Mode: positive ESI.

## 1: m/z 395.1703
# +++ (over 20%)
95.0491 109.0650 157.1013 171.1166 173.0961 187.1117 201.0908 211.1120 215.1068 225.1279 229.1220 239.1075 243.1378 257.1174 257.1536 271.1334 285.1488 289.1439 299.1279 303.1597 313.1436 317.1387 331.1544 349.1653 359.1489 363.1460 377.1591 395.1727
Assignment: Likely formula C20H26O8 ([M+H]+, ion C20H27O8+). Elutes at 6.2 min.
Peaks: 395.1727 = precursor; 377.1591 = C20H25O7+ (H2O lost); 359.1489 = C20H23O6+ (2 H2O lost); 349.1653 = C19H25O6+ (CH2O2 lost); 331.1544 = C19H23O5+ (CH2O2 + H2O lost); 317.1387 = C18H21O5+ (C2H6O3 lost); 313.1436 = C19H21O4+ (CH6O4 lost); 303.1597 = C18H23O4+ (C2H4O4 lost); 299.1279 = C18H19O4+ (C2H8O4 lost); 289.1439 = C17H21O4+ (C3H6O4 lost); 285.1488 = C18H21O3+ (C2H6O5 lost); 271.1334 = C17H19O3+ (C3H8O5 lost); 257.1536 = C17H21O2+ (C3H6O6 lost); 257.1174 = C16H17O3+ (C4H10O5 lost); 243.1378 = C16H19O2+ (C4H8O6 lost); 229.1220 = C15H17O2+ (C5H10O6 lost); 225.1279 = C16H17O+ (C4H10O7 lost); 215.1068 = C14H15O2+ (C6H12O6 lost); 211.1120 = C15H15O+ (C5H12O7 lost); 201.0908 = C13H13O2+ (C7H14O6 lost); 187.1117 = C13H15O+; 173.0961 = C12H13O+; 171.1166 = C13H15+; 157.1013 = C12H13+; 109.0650 = C7H9O+; 95.0491 = C6H7O+

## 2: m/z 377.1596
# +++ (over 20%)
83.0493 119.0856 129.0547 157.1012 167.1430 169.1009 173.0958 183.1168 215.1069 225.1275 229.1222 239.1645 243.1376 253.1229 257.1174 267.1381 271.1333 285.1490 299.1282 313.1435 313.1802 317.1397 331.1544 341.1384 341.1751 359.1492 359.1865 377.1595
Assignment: The ion is C20H25O7+. Elutes at 6.2 min.
Peaks: 377.1595 = precursor; 359.1492 = C20H23O6+ (H2O lost); 341.1384 = C20H21O5+ (2 H2O lost); 331.1544 = C19H23O5+ (CH2O2 lost); 313.1435 = C19H21O4+ (CH2O2 + H2O lost); 299.1282 = C18H19O4+ (C2H6O3 lost); 285.1490 = C18H21O3+ (C2H4O4 lost); 271.1333 = C17H19O3+ (C3H6O4 lost); 267.1381 = C18H19O2+ (C2H6O5 lost); 257.1174 = C16H17O3+ (C4H8O4 lost); 253.1229 = C17H17O2+ (C3H8O5 lost); 243.1376 = C16H19O2+ (C4H6O5 lost); 229.1222 = C15H17O2+ (C5H8O5 lost); 225.1275 = C16H17O+ (C4H8O6 lost); 215.1069 = C14H15O2+ (C6H10O5 lost); 183.1168 = C14H15+ (C6H10O7 lost); 173.0958 = C12H13O+; 169.1009 = C13H13+; 167.1430 = C11H19O+; 157.1012 = C12H13+; 129.0547 = C6H9O3+; 119.0856 = C9H11+; 83.0493 = C5H7O+

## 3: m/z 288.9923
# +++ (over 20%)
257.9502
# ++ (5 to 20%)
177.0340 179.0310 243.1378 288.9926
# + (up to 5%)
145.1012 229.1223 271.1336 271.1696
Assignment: Unassigned. Elutes at 6.2 min.

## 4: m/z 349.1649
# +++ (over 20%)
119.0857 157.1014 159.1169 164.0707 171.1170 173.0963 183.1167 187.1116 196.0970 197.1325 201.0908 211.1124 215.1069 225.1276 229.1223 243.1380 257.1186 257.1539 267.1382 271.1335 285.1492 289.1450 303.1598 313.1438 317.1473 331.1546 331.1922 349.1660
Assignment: The ion is C19H25O6+. Elutes at 6.1 min.
Peaks: 349.1660 = precursor; 331.1546 = C19H23O5+ (H2O lost); 313.1438 = C19H21O4+ (2 H2O lost); 303.1598 = C18H23O4+ (CH2O2 lost); 285.1492 = C18H21O3+ (CH2O2 + H2O lost); 271.1335 = C17H19O3+ (C2H6O3 lost); 267.1382 = C18H19O2+ (CH6O4 lost); 257.1539 = C17H21O2+ (C2H4O4 lost); 243.1380 = C16H19O2+ (C3H6O4 lost); 229.1223 = C15H17O2+ (C4H8O4 lost); 225.1276 = C16H17O+ (C3H8O5 lost); 215.1069 = C14H15O2+ (C5H10O4 lost); 211.1124 = C15H15O+ (C4H10O5 lost); 201.0908 = C13H13O2+ (C6H12O4 lost); 197.1325 = C15H17+ (C4H8O6 lost); 187.1116 = C13H15O+ (C6H10O5 lost); 183.1167 = C14H15+ (C5H10O6 lost); 173.0963 = C12H13O+ (C7H12O5 lost); 171.1170 = C13H15+ (C6H10O6 lost); 159.1169 = C12H15+ (C7H10O6 lost); 157.1014 = C12H13+ (C7H12O6 lost); 119.0857 = C9H11+

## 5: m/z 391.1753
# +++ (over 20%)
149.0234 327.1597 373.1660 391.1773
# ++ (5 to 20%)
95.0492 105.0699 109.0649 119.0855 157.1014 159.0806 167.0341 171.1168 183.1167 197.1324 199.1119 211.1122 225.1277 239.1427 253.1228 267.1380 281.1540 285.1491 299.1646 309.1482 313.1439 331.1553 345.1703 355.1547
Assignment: The ion is C21H27O7+. Elutes at 6.2 min.
Peaks: 391.1773 = precursor; 373.1660 = C21H25O6+ (H2O lost); 355.1547 = C21H23O5+ (2 H2O lost); 345.1703 = C20H25O5+ (CH2O2 lost); 331.1553 = C19H23O5+ (C2H4O2 lost); 327.1597 = C20H23O4+ (CH2O2 + H2O lost); 313.1439 = C19H21O4+ (C2H6O3 lost); 309.1482 = C20H21O3+ (CH6O4 lost); 299.1646 = C19H23O3+ (C2H4O4 lost); 285.1491 = C18H21O3+ (C3H6O4 lost); 281.1540 = C19H21O2+ (C2H6O5 lost); 267.1380 = C18H19O2+ (C3H8O5 lost); 253.1228 = C17H17O2+ (C4H10O5 lost); 239.1427 = C17H19O+ (C4H8O6 lost); 225.1277 = C16H17O+ (C5H10O6 lost); 211.1122 = C15H15O+ (C6H12O6 lost); 199.1119 = C14H15O+ (C7H12O6 lost); 197.1324 = C15H17+ (C6H10O7 lost); 183.1167 = C14H15+; 171.1168 = C13H15+; 167.0341 = C8H7O4+; 159.0806 = C11H11O+; 157.1014 = C12H13+; 149.0234 = C8H5O3+; 119.0855 = C9H11+; 109.0649 = C7H9O+; 105.0699 = C8H9+; 95.0492 = C6H7O+

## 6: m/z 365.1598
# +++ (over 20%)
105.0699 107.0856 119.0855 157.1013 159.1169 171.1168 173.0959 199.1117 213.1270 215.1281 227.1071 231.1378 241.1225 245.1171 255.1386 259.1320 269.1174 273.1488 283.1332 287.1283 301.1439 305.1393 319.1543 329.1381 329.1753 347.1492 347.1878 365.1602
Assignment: Likely formula C19H24O7 ([M+H]+, ion C19H25O7+). Elutes at 6.2 min.
Peaks: 365.1602 = precursor; 347.1492 = C19H23O6+ (H2O lost); 329.1381 = C19H21O5+ (2 H2O lost); 319.1543 = C18H23O5+ (CH2O2 lost); 305.1393 = C17H21O5+ (C2H4O2 lost); 301.1439 = C18H21O4+ (CH2O2 + H2O lost); 287.1283 = C17H19O4+ (C2H6O3 lost); 283.1332 = C18H19O3+ (CH6O4 lost); 273.1488 = C17H21O3+ (C2H4O4 lost); 269.1174 = C17H17O3+ (C2H8O4 lost); 255.1386 = C17H19O2+ (C2H6O5 lost); 245.1171 = C15H17O3+ (C4H8O4 lost); 241.1225 = C16H17O2+ (C3H8O5 lost); 231.1378 = C15H19O2+ (C4H6O5 lost); 227.1071 = C15H15O2+ (C4H10O5 lost); 215.1281 = C11H19O4+ (C8H6O3 lost); 213.1270 = C15H17O+ (C4H8O6 lost); 199.1117 = C14H15O+ (C5H10O6 lost); 173.0959 = C12H13O+ (C7H12O6 lost); 171.1168 = C13H15+ (C6H10O7 lost); 159.1169 = C12H15+; 157.1013 = C12H13+; 119.0855 = C9H11+; 107.0856 = C8H11+; 105.0699 = C8H9+

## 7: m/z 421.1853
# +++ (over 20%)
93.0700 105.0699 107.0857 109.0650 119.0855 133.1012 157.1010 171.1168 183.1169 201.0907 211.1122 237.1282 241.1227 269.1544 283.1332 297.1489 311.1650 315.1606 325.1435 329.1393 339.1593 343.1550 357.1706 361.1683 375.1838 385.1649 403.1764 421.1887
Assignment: Unassigned. Elutes at 6.2 min.

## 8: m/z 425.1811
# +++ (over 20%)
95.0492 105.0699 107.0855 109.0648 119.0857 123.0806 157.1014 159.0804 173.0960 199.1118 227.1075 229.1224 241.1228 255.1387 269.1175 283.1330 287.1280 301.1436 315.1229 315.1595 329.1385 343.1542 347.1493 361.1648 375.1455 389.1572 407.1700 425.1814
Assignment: Likely formula C21H28O9 ([M+H]+, ion C21H29O9+). Elutes at 6.2 min.
Peaks: 425.1814 = precursor; 407.1700 = C21H27O8+ (H2O lost); 361.1648 = C20H25O6+ (CH2O2 + H2O lost); 347.1493 = C19H23O6+ (C2H6O3 lost); 343.1542 = C20H23O5+ (CH6O4 lost); 329.1385 = C19H21O5+ (C2H8O4 lost); 315.1595 = C19H23O4+ (C2H6O5 lost); 315.1229 = C18H19O5+ (C3H10O4 lost); 301.1436 = C18H21O4+ (C3H8O5 lost); 287.1280 = C17H19O4+ (C4H10O5 lost); 283.1330 = C18H19O3+ (C3H10O6 lost); 255.1387 = C17H19O2+ (C4H10O7 lost); 241.1228 = C16H17O2+ (C5H12O7 lost); 229.1224 = C15H17O2+ (C6H12O7 lost); 227.1075 = C15H15O2+ (C6H14O7 lost); 199.1118 = C14H15O+; 173.0960 = C12H13O+; 159.0804 = C11H11O+; 157.1014 = C12H13+; 123.0806 = C8H11O+; 119.0857 = C9H11+; 109.0648 = C7H9O+; 107.0855 = C8H11+; 105.0699 = C8H9+; 95.0492 = C6H7O+

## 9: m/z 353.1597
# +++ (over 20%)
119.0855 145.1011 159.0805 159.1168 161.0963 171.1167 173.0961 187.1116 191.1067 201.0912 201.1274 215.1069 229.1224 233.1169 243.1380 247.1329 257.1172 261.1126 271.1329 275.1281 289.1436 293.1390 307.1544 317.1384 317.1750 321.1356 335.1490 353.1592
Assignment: Likely formula C18H24O7 ([M+H]+, ion C18H25O7+). Elutes at 6.2 min.
Peaks: 353.1592 = precursor; 335.1490 = C18H23O6+ (H2O lost); 317.1384 = C18H21O5+ (2 H2O lost); 307.1544 = C17H23O5+ (CH2O2 lost); 293.1390 = C16H21O5+ (C2H4O2 lost); 289.1436 = C17H21O4+ (CH2O2 + H2O lost); 275.1281 = C16H19O4+ (C2H6O3 lost); 271.1329 = C17H19O3+ (CH6O4 lost); 261.1126 = C15H17O4+ (C3H8O3 lost); 257.1172 = C16H17O3+ (C2H8O4 lost); 247.1329 = C15H19O3+ (C3H6O4 lost); 243.1380 = C16H19O2+ (C2H6O5 lost); 233.1169 = C14H17O3+ (C4H8O4 lost); 229.1224 = C15H17O2+ (C3H8O5 lost); 215.1069 = C14H15O2+ (C4H10O5 lost); 201.1274 = C14H17O+ (C4H8O6 lost); 201.0912 = C13H13O2+ (C5H12O5 lost); 191.1067 = C12H15O2+ (C6H10O5 lost); 187.1116 = C13H15O+ (C5H10O6 lost); 173.0961 = C12H13O+ (C6H12O6 lost); 171.1167 = C13H15+ (C5H10O7 lost); 161.0963 = C11H13O+ (C7H12O6 lost); 159.1168 = C12H15+ (C6H10O7 lost); 159.0805 = C11H11O+ (C7H14O6 lost); 145.1011 = C11H13+; 119.0855 = C9H11+

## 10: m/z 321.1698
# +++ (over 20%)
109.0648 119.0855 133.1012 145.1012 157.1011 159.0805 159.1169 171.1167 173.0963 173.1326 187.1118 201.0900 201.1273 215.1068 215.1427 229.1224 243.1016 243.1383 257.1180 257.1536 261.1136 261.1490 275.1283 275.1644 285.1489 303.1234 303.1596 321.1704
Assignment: Likely formula C18H24O5 ([M+H]+, ion C18H25O5+). Elutes at 6.2 min.
Peaks: 321.1704 = precursor; 303.1596 = C18H23O4+ (H2O lost); 285.1489 = C18H21O3+ (2 H2O lost); 275.1644 = C17H23O3+ (CH2O2 lost); 275.1283 = C16H19O4+ (C2H6O lost); 261.1490 = C16H21O3+ (C2H4O2 lost); 257.1536 = C17H21O2+ (CH2O2 + H2O lost); 257.1180 = C16H17O3+ (C2H8O2 lost); 243.1383 = C16H19O2+ (C2H6O3 lost); 243.1016 = C15H15O3+ (C3H10O2 lost); 229.1224 = C15H17O2+ (C3H8O3 lost); 215.1427 = C15H19O+ (C3H6O4 lost); 215.1068 = C14H15O2+ (C4H10O3 lost); 201.1273 = C14H17O+ (C4H8O4 lost); 187.1118 = C13H15O+ (C5H10O4 lost); 173.1326 = C13H17+ (C5H8O5 lost); 173.0963 = C12H13O+ (C6H12O4 lost); 171.1167 = C13H15+ (C5H10O5 lost); 159.1169 = C12H15+ (C6H10O5 lost); 159.0805 = C11H11O+ (C7H14O4 lost); 157.1011 = C12H13+ (C6H12O5 lost); 145.1012 = C11H13+ (C7H12O5 lost); 133.1012 = C10H13+ (C8H12O5 lost); 119.0855 = C9H11+; 109.0648 = C7H9O+

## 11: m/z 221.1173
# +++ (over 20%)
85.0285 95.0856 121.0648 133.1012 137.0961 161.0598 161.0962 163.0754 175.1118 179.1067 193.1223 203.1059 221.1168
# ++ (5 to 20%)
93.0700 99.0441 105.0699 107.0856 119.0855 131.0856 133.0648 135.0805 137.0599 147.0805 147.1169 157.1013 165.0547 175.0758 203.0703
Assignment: The ion is C13H17O3+. Elutes at 6.1 min.
Peaks: 221.1168 = precursor; 203.1059 = C13H15O2+ (H2O lost); 193.1223 = C12H17O2+ (CO lost); 179.1067 = C11H15O2+ (C2H2O lost); 175.1118 = C12H15O+ (CH2O2 lost); 175.0758 = C11H11O2+ (C2H6O lost); 165.0547 = C9H9O3+ (C4H8 lost); 163.0754 = C10H11O2+ (C3H6O lost); 161.0962 = C11H13O+ (C2H4O2 lost); 161.0598 = C10H9O2+ (C3H8O lost); 157.1013 = C12H13+ (CH2O2 + H2O lost); 147.1169 = C11H15+ (C2H2O3 lost); 147.0805 = C10H11O+ (C3H6O2 lost); 137.0961 = C9H13O+ (C4H4O2 lost); 137.0599 = C8H9O2+ (C5H8O lost); 135.0805 = C9H11O+ (C4H6O2 lost); 133.1012 = C10H13+ (C3H4O3 lost); 133.0648 = C9H9O+ (C4H8O2 lost); 131.0856 = C10H11+ (C3H6O3 lost); 121.0648 = C8H9O+ (C5H8O2 lost); 119.0855 = C9H11+ (C4H6O3 lost); 107.0856 = C8H11+ (C5H6O3 lost); 105.0699 = C8H9+ (C5H8O3 lost); 99.0441 = C5H7O2+ (C8H10O lost); 95.0856 = C7H11+ (C6H6O3 lost); 93.0700 = C7H9+ (C6H8O3 lost); 85.0285 = C4H5O2+ (C9H12O lost)

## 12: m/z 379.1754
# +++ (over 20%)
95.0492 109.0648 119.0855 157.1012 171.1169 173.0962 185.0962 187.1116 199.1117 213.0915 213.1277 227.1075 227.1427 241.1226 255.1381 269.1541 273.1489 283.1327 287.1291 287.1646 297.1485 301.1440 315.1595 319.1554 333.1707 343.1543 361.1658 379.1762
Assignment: Likely formula C20H26O7 ([M+H]+, ion C20H27O7+). Elutes at 6.2 min.
Peaks: 379.1762 = precursor; 361.1658 = C20H25O6+ (H2O lost); 343.1543 = C20H23O5+ (2 H2O lost); 333.1707 = C19H25O5+ (CH2O2 lost); 315.1595 = C19H23O4+ (CH2O2 + H2O lost); 301.1440 = C18H21O4+ (C2H6O3 lost); 297.1485 = C19H21O3+ (CH6O4 lost); 287.1646 = C18H23O3+ (C2H4O4 lost); 283.1327 = C18H19O3+ (C2H8O4 lost); 273.1489 = C17H21O3+ (C3H6O4 lost); 269.1541 = C18H21O2+ (C2H6O5 lost); 255.1381 = C17H19O2+ (C3H8O5 lost); 241.1226 = C16H17O2+ (C4H10O5 lost); 227.1427 = C16H19O+ (C4H8O6 lost); 227.1075 = C15H15O2+ (C5H12O5 lost); 213.1277 = C15H17O+ (C5H10O6 lost); 213.0915 = C14H13O2+ (C6H14O5 lost); 199.1117 = C14H15O+ (C6H12O6 lost); 187.1116 = C13H15O+ (C7H12O6 lost); 185.0962 = C13H13O+ (C7H14O6 lost); 173.0962 = C12H13O+; 171.1169 = C13H15+; 157.1012 = C12H13+; 119.0855 = C9H11+; 109.0648 = C7H9O+; 95.0492 = C6H7O+

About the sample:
Source given for the study: environmental samples
Acquired on: Q Exactive
Preparation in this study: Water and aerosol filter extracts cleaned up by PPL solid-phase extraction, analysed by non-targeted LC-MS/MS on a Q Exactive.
Sample metadata: material: coastal water dissolved organic matter (PPL extract)
Study: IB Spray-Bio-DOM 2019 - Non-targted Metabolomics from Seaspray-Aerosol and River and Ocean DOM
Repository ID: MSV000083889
